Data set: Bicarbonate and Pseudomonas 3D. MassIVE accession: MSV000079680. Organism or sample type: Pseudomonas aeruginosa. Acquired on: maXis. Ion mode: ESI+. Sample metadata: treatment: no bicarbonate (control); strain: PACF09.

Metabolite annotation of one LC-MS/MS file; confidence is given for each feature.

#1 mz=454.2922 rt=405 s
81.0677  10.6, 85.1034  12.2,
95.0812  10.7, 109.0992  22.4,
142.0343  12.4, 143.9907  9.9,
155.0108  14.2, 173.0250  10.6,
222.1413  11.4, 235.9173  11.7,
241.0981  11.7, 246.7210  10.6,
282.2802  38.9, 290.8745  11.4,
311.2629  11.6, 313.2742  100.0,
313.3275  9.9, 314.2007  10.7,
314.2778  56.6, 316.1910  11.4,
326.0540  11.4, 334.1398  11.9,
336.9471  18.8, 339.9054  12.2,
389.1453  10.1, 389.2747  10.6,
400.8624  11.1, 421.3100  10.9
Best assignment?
Assigned ions: 313.2742 C19H37O3+, 282.2802 C18H36NO+, 155.0108 C3H8O5P+. Fragments are those of a lysophosphatidylethanolamine. Mass fits LPE 16:0, C21H44NO7P, as [M+H]+. The spectrum gives chain length, not branching or attachment site.

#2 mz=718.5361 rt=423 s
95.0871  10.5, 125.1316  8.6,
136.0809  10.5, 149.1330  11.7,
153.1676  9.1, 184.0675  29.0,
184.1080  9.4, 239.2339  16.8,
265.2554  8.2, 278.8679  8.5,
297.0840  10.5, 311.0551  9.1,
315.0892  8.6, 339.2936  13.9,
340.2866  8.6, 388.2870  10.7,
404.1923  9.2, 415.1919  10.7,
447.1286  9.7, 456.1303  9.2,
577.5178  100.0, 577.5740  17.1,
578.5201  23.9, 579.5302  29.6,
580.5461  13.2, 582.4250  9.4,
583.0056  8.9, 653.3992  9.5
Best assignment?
Assigned ions: 577.5178 C37H69O4+, 184.1080 C6H19NO3P+, 149.1330 C11H17+. The ion is C39H77NO8P+. Class: Glycerophospholipids.

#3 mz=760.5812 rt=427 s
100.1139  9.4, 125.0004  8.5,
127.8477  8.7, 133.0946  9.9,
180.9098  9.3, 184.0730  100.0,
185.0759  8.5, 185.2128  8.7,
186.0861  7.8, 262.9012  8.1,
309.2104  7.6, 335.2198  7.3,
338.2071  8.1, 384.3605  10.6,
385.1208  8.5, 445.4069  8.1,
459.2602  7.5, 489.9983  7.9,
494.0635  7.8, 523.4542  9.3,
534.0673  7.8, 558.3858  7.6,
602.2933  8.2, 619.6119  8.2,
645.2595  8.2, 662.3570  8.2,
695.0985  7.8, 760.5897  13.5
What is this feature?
Peaks explained: 384.3605 C27H46N+, 338.2071 C15H33NO5P+, 335.2198 C20H31O4+, 184.0730 C5H15NO4P+, 125.0004 C2H6O4P+. Lipid: PC 34:1 (C42H82NO8P, [M+H]+).

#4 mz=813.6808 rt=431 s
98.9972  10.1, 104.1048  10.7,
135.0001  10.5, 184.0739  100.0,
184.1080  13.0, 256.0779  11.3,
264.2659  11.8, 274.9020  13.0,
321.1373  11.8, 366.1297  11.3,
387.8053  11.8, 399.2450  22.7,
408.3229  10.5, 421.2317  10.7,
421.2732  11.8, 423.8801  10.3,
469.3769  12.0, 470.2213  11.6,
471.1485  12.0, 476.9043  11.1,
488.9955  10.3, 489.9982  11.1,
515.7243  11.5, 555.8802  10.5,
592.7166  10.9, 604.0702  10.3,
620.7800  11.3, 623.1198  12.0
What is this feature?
Peaks explained: 184.1080 C6H19NO3P+, 184.0739 C5H15NO4P+. [M+H]+ of SM 42:2;O2, C47H93N2O6P (rule-based lipid annotation).

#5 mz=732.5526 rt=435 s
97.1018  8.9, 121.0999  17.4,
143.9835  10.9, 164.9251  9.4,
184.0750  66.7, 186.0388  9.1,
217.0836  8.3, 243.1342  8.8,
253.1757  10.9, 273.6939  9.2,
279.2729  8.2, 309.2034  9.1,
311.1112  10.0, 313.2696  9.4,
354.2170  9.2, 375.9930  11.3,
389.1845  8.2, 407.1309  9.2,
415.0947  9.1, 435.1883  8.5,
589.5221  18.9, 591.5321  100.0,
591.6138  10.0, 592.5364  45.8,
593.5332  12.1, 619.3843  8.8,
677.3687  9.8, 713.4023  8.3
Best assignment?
Fragments: 591.5321 C38H71O4+, 589.5221 C38H69O4+, 184.0750 C12H10NO+, 121.0999 C9H13+. The ion is C40H79NO8P+. Class: Glycerophospholipids.
